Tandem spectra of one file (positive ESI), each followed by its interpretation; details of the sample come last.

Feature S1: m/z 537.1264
{"peaks": [[177.0229, 0.02], [187.0073, 0.03], [191.0703, 0.04], [205.0170, 0.20, "C7H9O5S+"], [215.0011, 0.07, "C8H7O5S+"], [217.0169, 0.30, "C8H9O5S+"], [223.0277, 0.09, "C7H11O6S+"], [229.1225, 0.06, "C15H17O2+"], [233.0119, 0.27, "C8H9O6S+"], [235.0275, 1.00, "C8H11O6S+"], [247.0274, 0.46, "C9H11O6S+"], [251.0223, 0.21, "C8H11O7S+"], [253.0380, 0.40, "C8H13O7S+"], [258.0442, 0.03], [265.0380, 0.87, "C9H13O7S+"], [283.0489, 0.03], [288.0526, 0.05], [293.0327, 0.34, "C10H13O8S+"], [311.0436, 0.06, "C10H15O9S+"], [337.0737, 0.03], [381.0635, 0.07], [391.0493, 0.05, "C18H15O8S+"], [393.0640, 0.93, "C18H17O8S+"], [411.0758, 0.05, "C18H19O9S+"], [423.0739, 0.07, "C19H19O9S+"]]}
Call: Formula only (level 4): ion C21H29O14S+; adduct uncertain. Retention time: 3.4 min.

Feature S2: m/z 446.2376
{"peaks": [[79.0547, 0.08, "C6H7+"], [81.0704, 0.71, "C6H9+"], [85.0291, 0.05, "C4H5O2+"], [91.0547, 0.15, "C7H7+"], [93.0703, 0.12, "C7H9+"], [95.0859, 0.05, "C7H11+"], [97.0288, 0.04], [97.0652, 0.20, "C6H9O+"], [105.0701, 0.08, "C8H9+"], [107.0858, 0.80, "C8H11+"], [119.0859, 0.07, "C9H11+"], [121.1016, 0.04, "C9H13+"], [129.0700, 0.04], [131.0855, 1.00, "C10H11+"], [133.0648, 0.06, "C9H9O+"], [135.0805, 0.08, "C9H11O+"], [139.0753, 0.05, "C8H11O2+"], [143.0854, 0.05, "C11H11+"], [145.1010, 0.41, "C11H13+"], [151.0752, 0.29, "C9H11O2+"], [157.0649, 0.05, "C11H9O+"], [157.1011, 0.08, "C12H13+"], [159.1166, 0.18, "C12H15+"], [174.0553, 0.04], [175.0753, 0.66, "C11H11O2+"], [179.0700, 0.06, "C10H11O3+"], [185.1322, 0.24, "C14H17+"], [187.1484, 0.04], [189.0907, 0.10, "C12H13O2+"], [201.0773, 0.05], [203.1074, 0.04, "C13H15O2+"], [203.1428, 0.10, "C14H19O+"], [206.0817, 0.09, "C11H12NO3+"], [213.1270, 0.24, "C15H17O+"], [231.1377, 0.54, "C15H19O2+"], [249.1487, 0.20, "C15H21O3+"]]}
Call: Likely formula C21H32O9 ([M+NH4]+, ion C21H36NO9+). Retention time: 3.4 min.

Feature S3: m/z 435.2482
{"peaks": [[86.0969, 0.11, "C5H12N+"], [132.1018, 0.05, "C6H14NO2+"], [158.0602, 0.04, "C10H8NO+"], [190.0859, 0.08, "C11H12NO2+"], [208.0966, 0.65, "C11H14NO3+"], [255.0616, 0.02], [389.2440, 0.04, "C22H33N2O4+ (CH2O2 lost)"], [435.2490, 1.00, "C23H35N2O6+ precursor"]]}
Call: Ion formula probably C23H35N2O6+. Retention time: 3.4 min.
Ranked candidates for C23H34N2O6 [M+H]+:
  0.13 CCC(C)C(C(=O)O)N(C(=O)CCCCCO)C(=O)C(Cc1ccccc1)NC(C)=O (in silico)
  0.87 something else

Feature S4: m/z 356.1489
{"peaks": [[79.0548, 0.05, "C6H7+"], [93.0701, 0.01], [95.0495, 0.01], [103.0546, 0.29, "C8H7+"], [105.0700, 0.01], [107.0494, 0.10, "C7H7O+"], [130.0649, 0.01], [131.0492, 0.16, "C9H7O+"], [149.0593, 0.01], [158.0602, 0.02, "C10H8NO+"], [190.0861, 0.04, "C11H12NO2+"], [208.0966, 0.33, "C11H14NO3+"], [338.1388, 0.01], [356.1488, 1.00, "C20H22NO5+ precursor"]]}
Call: Likely formula C20H21NO5 ([M+H]+, ion C20H22NO5+). Retention time: 3.5 min.

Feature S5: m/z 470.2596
{"peaks": [[81.0705, 0.05, "C6H9+"], [85.0289, 1.00, "C4H5O2+"], [91.0396, 0.03], [95.0862, 0.04, "C7H11+"], [97.0289, 0.28, "C5H5O2+"], [99.0445, 0.02], [109.0287, 0.10, "C6H5O2+"], [111.1171, 0.12, "C8H15+"], [123.1169, 0.13, "C9H15+"], [127.0391, 0.36, "C6H7O3+"], [145.0495, 0.56, "C6H9O4+"], [151.1113, 0.03], [163.0605, 0.07, "C6H11O5+"], [169.0134, 0.03], [169.1225, 0.09, "C10H17O2+"], [187.1328, 0.03], [193.0484, 0.02], [208.0974, 0.04], [227.1638, 0.02], [249.0790, 0.12], [249.8637, 0.02], [290.1510, 0.02], [343.0776, 0.02], [441.9803, 0.02]]}
Call: Likely formula C20H36O11 ([M+NH4]+, ion C20H40NO11+). Retention time: 3.6 min.

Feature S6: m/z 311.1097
{"peaks": [[125.0210, 0.01], [155.0704, 0.02, "C8H11O3+"], [177.0521, 0.15, "C8H10NaO3+"], [209.0787, 0.07, "C9H14NaO4+"], [215.0314, 0.01], [219.0294, 0.01], [219.0627, 0.05, "C10H12NaO4+ (C3H8O3 lost)"], [235.0284, 0.02], [247.0234, 0.02], [247.0570, 0.01], [265.0392, 0.01], [279.0836, 0.48, "C12H16NaO6+ (CH4O lost)"], [311.1098, 1.00, "C13H20NaO7+ precursor"]]}
Call: Likely formula C13H20O7 ([M+Na]+, ion C13H20NaO7+). Retention time: 3.6 min.

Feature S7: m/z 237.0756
{"peaks": [[75.0447, 0.65, "C3H7O2+"], [79.0548, 0.05, "C6H7+"], [81.0706, 0.03], [91.0547, 0.28, "C7H7+"], [93.0703, 0.12, "C7H9+"], [95.0861, 0.04], [103.0546, 0.10, "C8H7+"], [105.0702, 0.27, "C8H9+"], [106.0416, 0.10], [118.0415, 0.54, "C8H6O+•"], [119.0494, 0.13, "C8H7O+"], [121.0648, 0.13, "C8H9O+"], [132.0206, 0.09], [133.0648, 0.10, "C9H9O+"], [145.0283, 0.31, "C9H5O2+ (C3H8O3 lost)"], [147.0439, 0.23, "C9H7O2+ (C3H6O3 lost)"], [148.0517, 0.03], [149.0596, 0.53, "C9H9O2+ (C3H4O3 lost)"], [151.0750, 0.04], [159.0437, 0.07, "C10H7O2+ (C2H6O3 lost)"], [161.0596, 0.36, "C10H9O2+ (C2H4O3 lost)"], [162.0306, 0.05], [173.0232, 0.96], [175.0389, 0.40, "C10H7O3+ (C2H6O2 lost)"], [176.0466, 0.08], [177.0544, 0.25, "C10H9O3+ (C2H4O2 lost)"], [179.0700, 0.21, "C10H11O3+ (C2H2O2 lost)"], [181.0858, 0.10, "C10H13O3+ (C2O2 lost)"], [191.0339, 0.32, "C10H7O4+ (C2H6O lost)"], [191.0698, 0.13, "C11H11O3+ (CH2O2 lost)"], [201.1634, 0.04], [205.0493, 0.61, "C11H9O4+ (CH4O lost)"], [207.0651, 0.49, "C11H11O4+ (CH2O lost)"], [219.0650, 1.00, "C12H11O4+ (H2O lost)"], [223.0600, 0.08, "C11H11O5+ (CH2 lost)"], [237.0756, 0.11, "C12H13O5+ precursor"]]}
Call: Ion formula C12H13O5+; adduct and structure open. Retention time: 3.6 min.

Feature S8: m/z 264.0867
{"peaks": [[109.1014, 0.19], [119.0854, 0.03], [135.0443, 0.04, "C8H7O2+"], [155.1065, 0.09], [161.0229, 0.07, "C9H5O3+"], [163.0392, 0.05, "C9H7O3+"], [173.0233, 0.18], [173.1174, 0.07], [191.0339, 0.18, "C10H7O4+ (C3H7NO lost)"], [205.0499, 0.06, "C11H9O4+ (C2H5NO lost)"], [209.0440, 0.05, "C10H9O5+ (C3H5N lost)"], [223.0598, 1.00, "C11H11O5+ (C2H3N lost)"], [229.1432, 0.32], [264.0865, 0.07, "C13H14NO5+ precursor"]]}
Call: Ion formula C13H14NO5+; adduct and structure open. This ion alone may not settle the call. Retention time: 3.6 min.

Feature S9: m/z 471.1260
{"peaks": [[85.0290, 0.08, "C4H5O2+"], [129.0549, 0.04, "C6H9O3+"], [171.0418, 0.06, "C9H8NaO2+"], [191.0705, 0.09, "C11H11O3+"], [198.0287, 0.76, "C10H7NaO3+•"], [199.0365, 0.37, "C10H8NaO3+"], [201.0522, 0.30, "C10H10NaO3+"], [202.0601, 0.52, "C10H11NaO3+•"], [203.0690, 0.05, "C10H12NaO3+"], [213.0516, 0.12], [213.1273, 0.06, "C15H17O+"], [214.1316, 0.11], [229.0474, 0.13, "C11H10NaO4+"], [230.0548, 0.43, "C11H11NaO4+•"], [231.0631, 0.36, "C11H12NaO4+"], [231.0852, 0.04], [231.1386, 0.04], [232.1424, 0.04], [245.0420, 0.32, "C11H10NaO5+"], [246.0497, 0.26, "C11H11NaO5+•"], [247.0584, 0.08, "C11H12NaO5+"], [248.0652, 0.47, "C11H13NaO5+•"], [263.0526, 0.24, "C11H12NaO6+"], [349.1037, 0.04], [359.0895, 0.05], [377.1012, 0.04], [381.1319, 0.04, "C20H22NaO6+ (C2H2O4 lost)"], [389.0631, 0.07], [391.1167, 0.06, "C21H20NaO6+ (CH4O4 lost)"], [393.0940, 0.13, "C20H18NaO7+ (C2H6O3 lost)"], [403.0773, 0.09], [421.0889, 0.78], [425.1208, 0.55, "C21H22NaO8+ (CH2O2 lost)"], [435.1047, 0.26], [453.1153, 1.00, "C22H22NaO9+ (H2O lost)"], [471.1273, 0.76, "C22H24NaO10+ precursor"]]}
Call: Likely formula C22H24O10 ([M+Na]+, ion C22H24NaO10+). Retention time: 3.7 min.

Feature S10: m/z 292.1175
{"peaks": [[87.0446, 0.10, "C4H7O2+"], [146.0600, 0.04], [174.0549, 0.21, "C10H8NO2+"], [186.0907, 0.02], [206.0811, 0.57, "C11H12NO3+ (C4H6O2 lost)"], [214.0863, 0.14, "C13H12NO2+ (C2H6O3 lost)"], [218.0800, 0.03], [246.1123, 0.69, "C14H16NO3+ (CH2O2 lost)"], [251.0880, 0.03], [260.0908, 0.04], [274.1071, 1.00, "C15H16NO4+ (H2O lost)"], [292.1174, 0.35, "C15H18NO5+ precursor"]]}
Call: Likely formula C15H17NO5 ([M+H]+, ion C15H18NO5+). Retention time: 3.7 min.
Ranked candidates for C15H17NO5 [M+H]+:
  0.08 COC(=O)c1c(C)n(CCCC(=O)O)c2ccc(O)cc12 (in silico)
  0.06 4-(6,7-dimethoxy-1-oxoisoquinolin-2-yl)butanoic acid, COc1cc2ccn(CCCC(=O)O)c(=O)c2cc1OC
  0.86 something else

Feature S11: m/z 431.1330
{"peaks": [[91.0547, 0.06, "C7H7+"], [109.1016, 0.09, "C8H13+"], [119.0858, 0.11, "C9H11+"], [135.0441, 0.07, "C8H7O2+"], [147.0444, 0.10, "C9H7O2+"], [159.0443, 0.25, "C10H7O2+"], [161.0233, 0.21, "C9H5O3+"], [163.0387, 0.22, "C9H7O3+"], [173.0230, 0.24], [175.0389, 0.22, "C10H7O3+"], [177.0545, 0.08, "C10H9O3+"], [181.0493, 0.06, "C9H9O4+"], [189.0547, 0.19, "C11H9O3+"], [191.0338, 0.69, "C10H7O4+"], [191.0701, 0.81, "C11H11O3+"], [193.0494, 0.30, "C10H9O4+"], [197.1327, 0.08, "C15H17+"], [205.0491, 0.18, "C11H9O4+"], [207.0652, 0.38, "C11H11O4+"], [209.0448, 0.09, "C10H9O5+"], [211.1482, 0.06, "C16H19+"], [223.0598, 1.00, "C11H11O5+"], [231.0621, 0.07], [262.0807, 0.07], [275.0702, 0.10], [293.0800, 0.12], [303.0655, 0.08, "C19H11O4+"], [321.0733, 0.11], [331.0597, 0.06], [335.0911, 0.08, "C20H15O5+ (C2H8O4 lost)"], [349.0699, 0.08], [363.0854, 0.10], [381.0972, 0.06, "C21H17O7+ (CH6O2 lost)"], [385.2887, 0.09], [413.1233, 0.10, "C22H21O8+ (H2O lost)"], [431.1295, 0.10, "C22H23O9+ precursor"]]}
Call: Ion formula C22H23O9+; adduct and structure open. Retention time: 3.8 min.

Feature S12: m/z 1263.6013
{"peaks": [[83.0497, 0.50, "C5H7O+"], [85.0290, 0.75, "C4H5O2+"], [91.9514, 0.08], [95.0497, 0.07, "C6H7O+"], [95.0859, 0.06, "C7H11+"], [97.0288, 0.37, "C5H5O2+"], [111.0444, 0.56, "C6H7O2+"], [115.0391, 0.36, "C5H7O3+"], [119.0857, 0.06, "C9H11+"], [127.0390, 0.09, "C6H7O3+"], [129.0549, 0.21, "C6H9O3+"], [133.1005, 0.07, "C10H13+"], [145.1010, 0.06, "C11H13+"], [157.0495, 0.11, "C7H9O4+"], [159.1178, 0.08, "C12H15+"], [171.0651, 1.00, "C8H11O4+"], [171.1178, 0.08, "C13H15+"], [175.0603, 0.22, "C7H11O5+"], [187.1483, 0.26, "C14H19+"], [189.0757, 0.35, "C8H13O5+"], [201.1635, 0.26, "C15H21+"], [203.1436, 0.16, "C14H19O+"], [217.1597, 0.06, "C15H21O+"], [225.0759, 0.13, "C11H13O5+"], [229.1592, 0.06, "C16H21O+"], [231.1753, 0.07, "C16H23O+"], [239.0909, 0.08, "C12H15O5+"], [405.3155, 0.08, "C29H41O+"], [449.3036, 0.08], [467.3150, 0.07], [488.8638, 0.06], [512.7375, 0.06], [636.1130, 0.06], [735.9617, 0.07], [738.1049, 0.07], [1114.8214, 0.06]]}
Call: Likely formula C60H94O28 ([M+H]+, ion C60H95O28+). Retention time: 3.9 min.

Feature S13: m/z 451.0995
{"peaks": [[81.0703, 0.07, "C6H9+"], [95.0861, 0.10, "C7H11+"], [105.0704, 0.08, "C8H9+"], [107.0859, 0.10, "C8H11+"], [109.1015, 0.07, "C8H13+"], [119.0860, 0.14, "C9H11+"], [121.1012, 0.07, "C9H13+"], [133.1010, 0.11, "C10H13+"], [145.1016, 0.13, "C11H13+"], [147.1165, 0.10, "C11H15+"], [157.1011, 0.08, "C12H13+"], [159.1166, 0.13, "C12H15+"], [161.1327, 0.07], [163.1481, 0.08], [171.1170, 0.06, "C13H15+"], [173.1322, 0.08], [175.1480, 0.14], [177.1640, 0.07], [187.1478, 0.16], [198.0285, 0.34, "C10H7NaO3+•"], [199.1479, 0.15], [201.1634, 0.15], [202.0600, 0.16, "C10H11NaO3+•"], [203.1794, 0.07], [213.1640, 0.11], [229.0470, 0.43, "C11H10NaO4+"], [230.0556, 0.11, "C11H11NaO4+•"], [239.1792, 0.07], [243.0257, 0.17], [244.0340, 1.00, "C11H9NaO5+•"], [391.0804, 0.08, "C20H16NaO7+ (C2H4O2 lost)"], [405.3151, 0.15], [419.0745, 0.17, "C21H16NaO8+ (CH4O lost)"], [423.1045, 0.33], [433.3088, 0.11], [451.0989, 0.26, "C22H20NaO9+ precursor"]]}
Call: Likely formula C22H20O9 ([M+Na]+, ion C22H20NaO9+). Retention time: 4.0 min.

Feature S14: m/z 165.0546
{"peaks": [[77.0391, 0.03, "C6H5+ (C3H4O3 lost)"], [79.0548, 0.49, "C6H7+ (C3H2O3 lost)"], [81.0704, 0.26, "C6H9+ (C3O3 lost)"], [91.0546, 0.31, "C7H7+ (C2H2O3 lost)"], [93.0703, 0.12, "C7H9+ (C2O3 lost)"], [95.0495, 0.08, "C6H7O+ (C3H2O2 lost)"], [97.0652, 0.17], [103.0545, 0.02, "C8H7+ (CH2O3 lost)"], [105.0338, 0.11, "C7H5O+ (C2H4O2 lost)"], [105.0701, 0.04], [109.0650, 0.09, "C7H9O+ (C2O2 lost)"], [119.0493, 0.29, "C8H7O+ (CH2O2 lost)"], [121.0649, 0.29, "C8H9O+ (CO2 lost)"], [137.0596, 0.19, "C8H9O2+ (CO lost)"], [142.0257, 0.01], [147.0439, 0.14, "C9H7O2+ (H2O lost)"], [165.0545, 1.00, "C9H9O3+ precursor"]]}
Call: Ion formula C9H9O3+; adduct and structure open. Retention time: 4.0 min.

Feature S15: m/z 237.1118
{"peaks": [[79.0547, 0.02], [103.0546, 0.03], [105.0702, 0.07, "C8H9+"], [131.0491, 0.11, "C9H7O+"], [133.0648, 0.23, "C9H9O+"], [159.0440, 0.05, "C10H7O2+ (C3H10O2 lost)"], [177.0545, 0.27, "C10H9O3+ (C3H8O lost)"], [191.0701, 0.06, "C11H11O3+ (C2H6O lost)"], [195.0651, 1.00, "C10H11O4+ (C3H6 lost)"], [237.1117, 0.03, "C13H17O4+ precursor"]]}
Call: Likely formula C13H16O4 ([M+H]+, ion C13H17O4+). Retention time: 4.1 min.

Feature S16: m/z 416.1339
{"peaks": [[147.0440, 0.18, "C9H7O2+"], [165.0547, 0.04], [175.0389, 0.47, "C10H7O3+"], [179.0703, 0.02], [193.0495, 0.74, "C10H9O4+"], [207.0651, 1.00, "C11H11O4+"], [295.0960, 0.03], [321.0752, 0.02], [323.0912, 0.04]]}
Call: Ion formula C21H22NO8+; adduct and structure open. Retention time: 4.1 min.

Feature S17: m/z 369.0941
{"peaks": [[105.0704, 0.05, "C8H9+"], [162.0283, 0.10, "C7H7NaO3+•"], [163.0363, 0.33, "C7H8NaO3+"], [175.0391, 0.08, "C10H7O3+"], [189.0542, 0.72, "C11H9O3+"], [190.0625, 0.06], [191.0695, 0.06], [193.0500, 0.10, "C10H9O4+"], [207.0652, 0.10, "C11H11O4+"], [207.1387, 0.04], [221.0964, 0.06, "C16H13O+"], [228.0397, 0.11, "C11H9NaO4+•"], [229.0476, 0.05, "C11H10NaO4+"], [235.0757, 0.05, "C16H11O2+"], [249.0903, 0.13], [263.0694, 0.07], [275.0676, 0.10, "C16H12NaO3+ (C2H6O4 lost)"], [277.0862, 0.12, "C18H13O3+ (H5NaO4 lost)"], [281.0825, 0.06], [281.1163, 0.13, "C16H18NaO3+ (C2O4 lost)"], [291.1006, 0.07, "C17H16NaO3+ (CH2O4 lost)"], [305.0791, 0.07, "C17H14NaO4+ (CH2O2 + H2O lost)"], [307.0943, 0.12, "C17H16NaO4+ (CH2O3 lost)"], [309.0770, 0.08, "C18H13O5+ (H5NaO2 lost)"], [309.1099, 0.08], [319.0565, 0.06], [325.1045, 0.17, "C17H18NaO5+ (CO2 lost)"], [337.0692, 0.10, "C17H14NaO6+ (CH4O lost)"], [337.1060, 0.10], [351.0847, 0.09, "C18H16NaO6+ (H2O lost)"], [369.0940, 1.00, "C18H18NaO7+ precursor"]]}
Call: Likely formula C18H18O7 ([M+Na]+, ion C18H18NaO7+). Retention time: 4.1 min.

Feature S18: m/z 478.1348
{"peaks": [[147.0440, 0.11, "C9H7O2+"], [149.0598, 0.04], [159.0436, 0.04, "C10H7O2+"], [165.0550, 0.04, "C9H9O3+"], [175.0389, 0.34, "C10H7O3+"], [177.0547, 0.11, "C10H9O3+"], [179.0700, 0.03], [189.0546, 0.03], [191.0338, 0.02], [191.0702, 0.31, "C11H11O3+"], [193.0495, 0.32, "C10H9O4+"], [195.0284, 0.03], [205.0494, 0.12, "C11H9O4+"], [207.0651, 1.00, "C11H11O4+"], [209.0451, 0.03], [209.0807, 0.05, "C11H13O4+"], [219.0638, 0.04], [237.0391, 0.54, "C11H9O6+"], [247.0757, 0.02], [272.0886, 0.05], [305.0447, 0.02], [365.1013, 0.03], [367.1196, 0.02], [393.0603, 0.03], [397.1319, 0.06]]}
Call: Likely formula C22H20O11 ([M+NH4]+, ion C22H24NO11+). Retention time: 4.2 min.

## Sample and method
Species: Stachytarpheta cayennensis
Instrument: Q Exactive
Preparation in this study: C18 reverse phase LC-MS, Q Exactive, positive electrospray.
Sample metadata: method: C18 reverse phase, positive mode, Q Exactive; latitude and longitude as deposited: 21.64 N, 158.06 W; material: plant; extract: methanol-water (4:1)
Project: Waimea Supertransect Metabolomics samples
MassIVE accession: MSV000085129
